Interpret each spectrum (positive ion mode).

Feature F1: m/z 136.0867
54.034 6 C3H4N+ (C4H6N2 lost)
67.030 4 C3H3N2+ (C4H7N lost)
68.050 22 C4H6N+ (C3H4N2 lost)
94.066 4 C6H8N+ (CH2N2 lost)
95.061 35 C5H7N2+ (C2H3N lost)
96.069 27
109.011 6
109.076 32 C6H9N2+ (HCN lost)
119.061 5 C7H7N2+ (NH3 lost)
136.087 100 C7H10N3+ (precursor)
Ion formula C7H10N3+; adduct and structure open. It comes off at 959 s.

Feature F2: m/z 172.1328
55.055 16 C4H7+
67.055 100 C5H7+
81.070 13 C6H9+ (C3H9NO2 lost)
83.086 7 C6H11+ (C3H7NO2 lost)
91.055 5 C7H7+ (C2H11NO2 lost)
95.086 7 C7H11+ (C2H7NO2 lost)
109.102 66 C8H13+ (CH5NO2 lost)
119.086 4 C9H11+ (2 H2O + NH3 lost)
155.107 12 C9H15O2+ (NH3 lost)
Ion formula C9H18NO2+; adduct and structure open. It comes off at 960 s.

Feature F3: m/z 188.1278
55.055 100 C4H7+
69.070 14 C5H9+
83.086 38 C6H11+
97.102 60 C7H13+ (C2H5NO3 lost)
120.056 29
125.096 58 C8H13O+ (CH5NO2 lost)
142.123 13 C8H16NO+ (CH2O2 lost)
147.067 36
161.082 21
165.077 14
Ion formula C9H18NO3+; adduct and structure open. It comes off at 962 s.

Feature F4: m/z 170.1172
59.061 49
67.055 48 C5H7+
79.055 95 C6H7+ (C3H9NO2 lost)
83.061 47
91.055 43 C7H7+ (C2H9NO2 lost)
93.070 100 C7H9+ (C2H7NO2 lost)
98.072 74
107.086 61 C8H11+ (CH5NO2 lost)
124.087 53
135.080 99 C9H11O+ (H2O + NH3 lost)
Tentative composition C9H16NO2+. It comes off at 962 s.

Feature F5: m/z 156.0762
56.050 17 C3H6N+
68.050 25 C4H6N+ (C2H4N2O2 lost)
69.045 100 C3H5N2+ (C3H5NO2 lost)
71.061 21 C3H7N2+ (C3H3NO2 lost)
73.040 27 C2H5N2O+ (C4H5NO lost)
84.056 46 C3H6N3+ (C3H4O2 lost)
97.076 17 C5H9N2+ (CHNO2 lost)
98.097 16
110.072 92 C5H8N3+ (CH2O2 lost)
114.066 29 C4H8N3O+ (C2H2O lost)
C6H10N3O2+; most likely C6H9N3O2 as [M+H]+. No structure assigned. It comes off at 964 s.
Possible structures for C6H9N3O2 [M+H]+ (probability): 13% histidine, NC(Cc1c[nH]cn1)C(=O)O; 7% 3-(1-Pyrazolyl)-alanine, NC(Cn1cccn1)C(=O)O; 7% 2-(pyrazol-1-ylamino)propanoic acid, CC(Nn1cccn1)C(=O)O; 73% other

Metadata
Organism or sample type: Arabidopsis thaliana
MS platform: Q Exactive
Preparation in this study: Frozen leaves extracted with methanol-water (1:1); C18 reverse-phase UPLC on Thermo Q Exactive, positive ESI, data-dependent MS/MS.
Setting: far-red enriched light
Treatment: wounding
Method: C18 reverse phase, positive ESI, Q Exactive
Time: 0 h after wounding
Extract: methanol-water (1:1)
Material: leaves
Genotype: wild type (Col)
Study: Athaliana WT mutant 0-6h positive mode
